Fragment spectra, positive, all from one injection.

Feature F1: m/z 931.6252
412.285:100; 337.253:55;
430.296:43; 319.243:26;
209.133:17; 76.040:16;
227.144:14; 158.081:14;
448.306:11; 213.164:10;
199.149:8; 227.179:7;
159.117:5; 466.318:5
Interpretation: The ion is C52H87N2O12+. It comes off at 3.1 min.
Peak formulas, by exact mass: 76.040 C2H6NO2+ | 158.081 C7H12NO3+ | 159.117 C12H15+ | 199.149 C15H19+ | 209.133 C16H17+ | 213.164 C16H21+ | 227.144 C16H19O+ | 227.179 C17H23+ | 319.243 C24H31+ | 337.253 C24H33O+ | 412.285 C26H38NO3+ | 430.296 C26H40NO4+ | 448.306 C26H42NO5+ | 466.318 C26H44NO6+
Structure candidates for C26H43NO6 [2M+H]+, most likely first: 0.30 glycocholic acid, CC(CCC(=O)NCC(=O)O)C1CCC2C3C(O)CC4CC(O)CCC4(C)C3CC(O)C12C | 0.08 CC(CCC(=O)NCC(=O)O)C1CCC2C3(O)CCC4CC(O)CCC4(C)C3CC(O)C12C | 0.05 glycohyocholic acid, CC(CCC(=O)NCC(=O)O)C1CCC2C3C(O)C(O)C4CC(O)CCC4(C)C3CCC12C | 0.57 not listed

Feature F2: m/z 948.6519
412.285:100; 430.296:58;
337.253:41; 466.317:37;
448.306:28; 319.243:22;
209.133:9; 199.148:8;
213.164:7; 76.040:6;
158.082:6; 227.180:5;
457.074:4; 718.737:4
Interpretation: The ion is C52H90N3O12+. Another ion of the same compound would help confirm this. It comes off at 3.1 min.
Peak formulas, by exact mass: 76.040 C2H6NO2+ | 158.082 C7H12NO3+ | 199.148 C15H19+ | 209.133 C16H17+ | 213.164 C16H21+ | 227.180 C17H23+ | 319.243 C24H31+ | 337.253 C24H33O+ | 412.285 C26H38NO3+ | 430.296 C26H40NO4+ | 448.306 C26H42NO5+ | 466.317 C26H44NO6+

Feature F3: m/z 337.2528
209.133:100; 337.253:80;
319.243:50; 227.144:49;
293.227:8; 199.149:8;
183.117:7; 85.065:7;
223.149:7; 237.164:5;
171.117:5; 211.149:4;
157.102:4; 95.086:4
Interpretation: Ion formula probably C24H33O+. May be an in-source fragment. It comes off at 3.1 min.
Peak formulas, by exact mass: 85.065 C5H9O+ | 157.102 C12H13+ | 171.117 C13H15+ | 183.117 C14H15+ | 199.149 C15H19+ | 209.133 C16H17+ | 211.149 C16H19+ | 223.149 C17H19+ | 227.144 C16H19O+ | 237.164 C18H21+ | 293.227 C22H29+ | 319.243 C24H31+ | 337.253 C24H33O+ precursor

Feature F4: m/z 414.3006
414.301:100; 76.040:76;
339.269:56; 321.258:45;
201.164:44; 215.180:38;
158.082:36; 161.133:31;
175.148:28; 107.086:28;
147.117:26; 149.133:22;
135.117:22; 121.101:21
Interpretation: Neutral formula C26H43NO5 ([M+H-2H2O]+); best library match Glycoursodeoxycholic acid, SMILES CC(CCC(=O)NCC(=O)O)C1CCC2C3C(O)CC4CC(O)CCC4(C)C3CCC12C. It comes off at 3.1 min.
Peak formulas, by exact mass: 76.040 C2H6NO2+ | 107.086 C8H11+ | 121.101 C9H13+ | 135.117 C10H15+ | 147.117 C11H15+ | 149.133 C11H17+ | 158.082 C7H12NO3+ from *C(C)CCC(=O)NCC(=O)O | 161.133 C12H17+ | 175.148 C13H19+ | 201.164 C15H21+ | 215.180 C16H23+ | 321.258 C24H33+ | 339.269 C24H35O+ | 414.301 C26H40NO3+ precursor

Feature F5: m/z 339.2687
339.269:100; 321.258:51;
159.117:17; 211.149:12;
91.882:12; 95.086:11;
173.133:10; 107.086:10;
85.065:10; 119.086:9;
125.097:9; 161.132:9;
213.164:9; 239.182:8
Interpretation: Ion formula probably C24H35O+. It comes off at 3.1 min.
Peak formulas, by exact mass: 85.065 C5H9O+ | 95.086 C7H11+ | 107.086 C8H11+ | 119.086 C9H11+ | 125.097 C8H13O+ | 159.117 C12H15+ | 161.132 C12H17+ | 173.133 C13H17+ | 211.149 C16H19+ | 213.164 C16H21+ | 239.182 C18H23+ | 321.258 C24H33+ | 339.269 C24H35O+ precursor

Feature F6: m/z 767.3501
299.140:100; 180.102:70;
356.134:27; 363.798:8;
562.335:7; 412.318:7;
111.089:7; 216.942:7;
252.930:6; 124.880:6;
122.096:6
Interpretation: No confident match or formula. It comes off at 3.2 min.

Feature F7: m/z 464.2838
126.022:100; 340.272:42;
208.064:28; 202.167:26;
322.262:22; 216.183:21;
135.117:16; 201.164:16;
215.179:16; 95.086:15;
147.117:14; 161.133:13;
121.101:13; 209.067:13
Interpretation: The ion is C26H42NO4S+. It comes off at 3.3 min.
Peak formulas, by exact mass: 95.086 C7H11+ | 121.101 C9H13+ | 126.022 C2H8NO3S+ | 135.117 C10H15+ | 147.117 C11H15+ | 161.133 C12H17+ | 201.164 C15H21+ | 208.064 C7H14NO4S+ | 215.179 C16H23+

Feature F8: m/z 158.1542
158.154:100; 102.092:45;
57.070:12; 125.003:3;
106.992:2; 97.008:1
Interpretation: C9H20NO+; most likely C9H19NO as [M+H]+. No structure assigned. It comes off at 3.3 min.
Peak formulas, by exact mass: 57.070 C4H9+ | 102.092 C5H12NO+ | 158.154 C9H20NO+ precursor

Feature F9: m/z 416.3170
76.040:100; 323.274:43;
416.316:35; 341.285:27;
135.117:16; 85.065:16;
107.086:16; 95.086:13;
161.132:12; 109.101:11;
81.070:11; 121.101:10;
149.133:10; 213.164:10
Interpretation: The ion is C26H42NO3+. It comes off at 3.6 min.
Peak formulas, by exact mass: 76.040 C2H6NO2+ | 81.070 C6H9+ | 85.065 C5H9O+ | 95.086 C7H11+ | 107.086 C8H11+ | 109.101 C8H13+ | 121.101 C9H13+ | 135.117 C10H15+ | 149.133 C11H17+ | 161.132 C12H17+ | 213.164 C16H21+ | 323.274 C24H35+ | 341.285 C24H37O+ | 416.316 C26H42NO3+ precursor

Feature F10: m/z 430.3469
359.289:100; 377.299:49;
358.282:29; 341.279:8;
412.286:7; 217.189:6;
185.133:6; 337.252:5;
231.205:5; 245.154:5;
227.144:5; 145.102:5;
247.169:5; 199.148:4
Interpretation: No annotation. It comes off at 3.6 min.

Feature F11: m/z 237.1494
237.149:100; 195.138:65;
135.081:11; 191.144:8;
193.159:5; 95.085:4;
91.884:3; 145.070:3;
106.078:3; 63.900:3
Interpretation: The ion is C14H21O3+. It comes off at 3.7 min.
Peak formulas, by exact mass: 95.085 C7H11+ | 135.081 C9H11O+ | 191.144 C13H19O+ | 193.159 C13H21O+ | 195.138 C12H19O2+ | 237.149 C14H21O3+ precursor

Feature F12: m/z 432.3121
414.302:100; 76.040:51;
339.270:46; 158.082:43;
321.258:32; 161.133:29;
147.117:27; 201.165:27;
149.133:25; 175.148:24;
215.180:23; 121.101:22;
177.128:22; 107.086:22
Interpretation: The ion is C26H42NO4+. Likely class: Steroids and steroid derivatives. May be an in-source fragment. It comes off at 3.7 min.
Peak formulas, by exact mass: 76.040 C2H6NO2+ | 107.086 C8H11+ | 121.101 C9H13+ | 147.117 C11H15+ | 149.133 C11H17+ | 158.082 C7H12NO3+ | 161.133 C12H17+ | 175.148 C13H19+ | 177.128 C12H17O+ | 201.165 C15H21+ | 215.180 C16H23+ | 321.258 C24H33+ | 339.270 C24H35O+ | 414.302 C26H40NO3+

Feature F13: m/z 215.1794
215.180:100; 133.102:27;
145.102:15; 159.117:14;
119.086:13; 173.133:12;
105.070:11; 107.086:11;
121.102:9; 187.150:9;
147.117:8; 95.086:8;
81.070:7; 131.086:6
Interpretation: The ion is C16H23+. May be an in-source fragment of F12. It comes off at 3.7 min.
Peak formulas, by exact mass: 81.070 C6H9+ | 95.086 C7H11+ | 105.070 C8H9+ | 107.086 C8H11+ | 119.086 C9H11+ | 121.102 C9H13+ | 131.086 C10H11+ | 133.102 C10H13+ | 145.102 C11H13+ | 147.117 C11H15+ | 159.117 C12H15+ | 173.133 C13H17+ | 187.150 C14H19+ | 215.180 C16H23+ precursor

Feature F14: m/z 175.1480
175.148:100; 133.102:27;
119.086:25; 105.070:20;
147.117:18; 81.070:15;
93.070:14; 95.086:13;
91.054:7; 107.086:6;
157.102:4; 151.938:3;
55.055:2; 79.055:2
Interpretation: The ion is C13H19+. It comes off at 3.7 min.
Peak formulas, by exact mass: 55.055 C4H7+ | 79.055 C6H7+ | 81.070 C6H9+ | 91.054 C7H7+ | 93.070 C7H9+ | 95.086 C7H11+ | 105.070 C8H9+ | 107.086 C8H11+ | 119.086 C9H11+ | 133.102 C10H13+ | 147.117 C11H15+ | 175.148 C13H19+ precursor
Structure candidates for C13H20O [M+H-H2O]+, most likely first: 0.12 2,5,5-trimethyl-1,3,6,7-tetrahydronaphthalen-2-ol, CC1(O)CC=C2C(=CCCC2(C)C)C1 | 0.03 CC1=CC2=CC(O)CC(C)(C)C2CC1 (in silico) | 0.85 not listed

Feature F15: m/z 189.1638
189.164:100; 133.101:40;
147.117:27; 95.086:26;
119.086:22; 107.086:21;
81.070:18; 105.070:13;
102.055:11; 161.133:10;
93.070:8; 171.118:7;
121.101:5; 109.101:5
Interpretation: The ion is C14H21+. It comes off at 3.8 min.
Peak formulas, by exact mass: 81.070 C6H9+ | 93.070 C7H9+ | 95.086 C7H11+ | 105.070 C8H9+ | 107.086 C8H11+ | 109.101 C8H13+ | 119.086 C9H11+ | 121.101 C9H13+ | 133.101 C10H13+ | 147.117 C11H15+ | 161.133 C12H17+ | 189.164 C14H21+ precursor

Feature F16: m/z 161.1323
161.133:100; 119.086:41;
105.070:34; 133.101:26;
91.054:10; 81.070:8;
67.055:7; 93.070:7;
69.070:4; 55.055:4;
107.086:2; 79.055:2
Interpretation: The ion is C12H17+. It comes off at 3.8 min.
Peak formulas, by exact mass: 55.055 C4H7+ | 67.055 C5H7+ | 69.070 C5H9+ | 79.055 C6H7+ | 81.070 C6H9+ | 91.054 C7H7+ | 93.070 C7H9+ | 105.070 C8H9+ | 107.086 C8H11+ | 119.086 C9H11+ | 133.101 C10H13+ | 161.133 C12H17+ precursor

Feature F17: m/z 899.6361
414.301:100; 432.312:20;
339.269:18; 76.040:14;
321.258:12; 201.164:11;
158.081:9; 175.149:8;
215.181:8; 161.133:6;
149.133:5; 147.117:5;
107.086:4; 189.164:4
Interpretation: The ion is C52H87N2O10+. It comes off at 3.8 min.
Peak formulas, by exact mass: 76.040 C2H6NO2+ | 107.086 C8H11+ | 147.117 C11H15+ | 149.133 C11H17+ | 158.081 C7H12NO3+ | 161.133 C12H17+ | 175.149 C13H19+ | 201.164 C15H21+ | 215.181 C16H23+ | 321.258 C24H33+ | 339.269 C24H35O+ | 414.301 C26H40NO3+ | 432.312 C26H42NO4+
Structure candidates for C26H43NO5 [2M+H]+, most likely first: 0.30 glycodeoxycholic acid, CC(CCC(=O)NCC(=O)O)C1CCC2C3CCC4CC(O)CCC4(C)C3CC(O)C12C | 0.29 Glycoursodeoxycholic acid, CC(CCC(=O)NCC(=O)O)C1CCC2C3C(O)CC4CC(O)CCC4(C)C3CCC12C | 0.04 Glycohyodeoxycholic acid, CC(CCC(=O)NCC(=O)O)C1CCC2C3CC(O)C4CC(O)CCC4(C)C3CCC12C | 0.37 not listed

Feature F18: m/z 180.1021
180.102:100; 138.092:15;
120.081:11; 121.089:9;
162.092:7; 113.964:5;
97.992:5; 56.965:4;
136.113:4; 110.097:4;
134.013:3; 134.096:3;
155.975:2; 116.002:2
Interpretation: The ion is C10H14NO2+. It comes off at 3.8 min.
Peak formulas, by exact mass: 110.097 C7H12N+ | 120.081 C8H10N+ | 121.089 C8H11N+• | 134.096 C9H12N+ | 136.113 C9H14N+ | 138.092 C8H12NO+ | 162.092 C10H12NO+ | 180.102 C10H14NO2+ precursor

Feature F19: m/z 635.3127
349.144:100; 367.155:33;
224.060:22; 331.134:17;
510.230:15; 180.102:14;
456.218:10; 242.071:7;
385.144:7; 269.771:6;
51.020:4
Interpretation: Unassigned. It comes off at 3.9 min.

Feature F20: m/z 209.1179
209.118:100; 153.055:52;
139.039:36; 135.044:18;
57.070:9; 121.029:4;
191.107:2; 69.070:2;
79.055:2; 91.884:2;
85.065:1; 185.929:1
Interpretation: The ion is C12H17O3+. It comes off at 4.0 min.
Peak formulas, by exact mass: 57.070 C4H9+ | 121.029 C7H5O2+ | 135.044 C8H7O2+ | 139.039 C7H7O3+ | 153.055 C8H9O3+ | 191.107 C12H15O2+ | 209.118 C12H17O3+ precursor

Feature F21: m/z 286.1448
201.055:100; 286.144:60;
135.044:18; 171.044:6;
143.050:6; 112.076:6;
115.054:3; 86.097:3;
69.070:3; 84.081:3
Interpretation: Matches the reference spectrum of Piperine. Formula C17H19NO3, ion [M+H]+, structure O=C(C=CC=Cc1ccc2c(c1)OCO2)N1CCCCC1. Stereochemistry is not determined. It comes off at 4.1 min.
Peak formulas, by exact mass: 84.081 C5H10N+ tetrahydropyridinium (piperidine type) | 86.097 C5H12N+ from *N1CCCCC1 | 112.076 C6H10NO+ from *C(=O)N1CCCCC1 | 115.054 C9H7+ | 135.044 C8H7O2+ | 143.050 C10H7O+ | 171.044 C11H7O2+ | 201.055 C12H9O3+ from *C(=O)C=CC=Cc1ccc2c(c1)OCO2 | 286.144 C17H20NO3+ precursor

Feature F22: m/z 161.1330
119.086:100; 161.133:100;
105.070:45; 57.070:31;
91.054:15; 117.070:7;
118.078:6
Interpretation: The ion is C12H17+. It comes off at 4.5 min.
Peak formulas, by exact mass: 57.070 C4H9+ | 91.054 C7H7+ | 105.070 C8H9+ | 117.070 C9H9+ | 119.086 C9H11+ | 161.133 C12H17+ precursor

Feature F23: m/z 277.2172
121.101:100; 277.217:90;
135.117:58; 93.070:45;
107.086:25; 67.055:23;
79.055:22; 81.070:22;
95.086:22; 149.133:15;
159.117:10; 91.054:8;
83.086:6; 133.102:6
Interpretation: The ion is C18H29O2+. It comes off at 5.2 min.
Peak formulas, by exact mass: 67.055 C5H7+ | 79.055 C6H7+ | 81.070 C6H9+ | 83.086 C6H11+ | 91.054 C7H7+ | 93.070 C7H9+ | 95.086 C7H11+ | 107.086 C8H11+ | 121.101 C9H13+ | 133.102 C10H13+ | 135.117 C10H15+ | 149.133 C11H17+ | 159.117 C12H15+ | 277.217 C18H29O2+ precursor

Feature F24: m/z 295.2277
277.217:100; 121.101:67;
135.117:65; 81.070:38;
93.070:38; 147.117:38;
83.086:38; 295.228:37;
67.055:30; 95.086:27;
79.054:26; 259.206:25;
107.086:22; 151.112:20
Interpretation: The ion is C18H31O3+. It comes off at 5.3 min.
Peak formulas, by exact mass: 67.055 C5H7+ | 79.054 C6H7+ | 81.070 C6H9+ | 83.086 C6H11+ | 93.070 C7H9+ | 95.086 C7H11+ | 107.086 C8H11+ | 121.101 C9H13+ | 135.117 C10H15+ | 147.117 C11H15+ | 151.112 C10H15O+ | 259.206 C18H27O+ | 277.217 C18H29O2+ | 295.228 C18H31O3+ precursor

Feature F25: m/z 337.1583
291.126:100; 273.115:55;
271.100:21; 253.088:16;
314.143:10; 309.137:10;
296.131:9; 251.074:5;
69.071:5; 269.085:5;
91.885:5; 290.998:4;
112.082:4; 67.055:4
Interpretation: No confident match or formula. It comes off at 5.8 min.

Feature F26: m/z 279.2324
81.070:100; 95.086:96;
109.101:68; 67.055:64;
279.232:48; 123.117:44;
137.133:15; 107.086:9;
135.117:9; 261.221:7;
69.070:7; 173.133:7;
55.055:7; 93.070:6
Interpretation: The ion is C18H31O2+. It comes off at 6.2 min.
Peak formulas, by exact mass: 55.055 C4H7+ | 67.055 C5H7+ | 69.070 C5H9+ | 81.070 C6H9+ | 93.070 C7H9+ | 95.086 C7H11+ | 107.086 C8H11+ | 109.101 C8H13+ | 123.117 C9H15+ | 135.117 C10H15+ | 137.133 C10H17+ | 261.221 C18H29O+ | 279.232 C18H31O2+ precursor

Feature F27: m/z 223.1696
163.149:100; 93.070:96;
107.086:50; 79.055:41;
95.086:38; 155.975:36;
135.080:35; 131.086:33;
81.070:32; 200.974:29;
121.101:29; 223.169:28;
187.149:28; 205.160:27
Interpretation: The ion is C14H23O2+. It comes off at 6.4 min.
Peak formulas, by exact mass: 79.055 C6H7+ | 81.070 C6H9+ | 93.070 C7H9+ | 95.086 C7H11+ | 107.086 C8H11+ | 121.101 C9H13+ | 135.080 C9H11O+ | 163.149 C12H19+ | 187.149 C14H19+ | 205.160 C14H21O+ | 223.169 C14H23O2+ precursor

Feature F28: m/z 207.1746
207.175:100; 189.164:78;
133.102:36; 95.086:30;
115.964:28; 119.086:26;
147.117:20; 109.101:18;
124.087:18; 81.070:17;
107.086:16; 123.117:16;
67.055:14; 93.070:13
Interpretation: The ion is C14H23O+. It comes off at 6.5 min.
Peak formulas, by exact mass: 67.055 C5H7+ | 81.070 C6H9+ | 93.070 C7H9+ | 95.086 C7H11+ | 107.086 C8H11+ | 109.101 C8H13+ | 119.086 C9H11+ | 123.117 C9H15+ | 133.102 C10H13+ | 147.117 C11H15+ | 189.164 C14H21+ | 207.175 C14H23O+ precursor

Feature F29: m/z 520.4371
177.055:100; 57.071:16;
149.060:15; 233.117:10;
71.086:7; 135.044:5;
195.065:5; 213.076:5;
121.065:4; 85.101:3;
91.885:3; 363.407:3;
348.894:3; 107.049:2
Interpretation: C32H58NO4+; most likely C32H54O4 as [M+NH4]+. No structure assigned. It comes off at 6.5 min.
Peak formulas, by exact mass: 57.071 C4H9+ | 71.086 C5H11+ | 135.044 C8H7O2+ | 149.060 C9H9O2+ | 177.055 C10H9O3+ | 195.065 C10H11O4+ | 233.117 C14H17O3+

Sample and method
Sample origin: Homo sapiens
Mass spectrometer: Q Exactive
Preparation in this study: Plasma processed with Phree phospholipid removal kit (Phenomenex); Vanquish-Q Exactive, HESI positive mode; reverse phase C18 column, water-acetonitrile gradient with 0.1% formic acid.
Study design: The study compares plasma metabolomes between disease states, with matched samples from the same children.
Material: blood plasma
Method: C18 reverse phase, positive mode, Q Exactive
Extract: methanol-water 4:1
Clinical group: Kawasaki disease, acute illness
Study: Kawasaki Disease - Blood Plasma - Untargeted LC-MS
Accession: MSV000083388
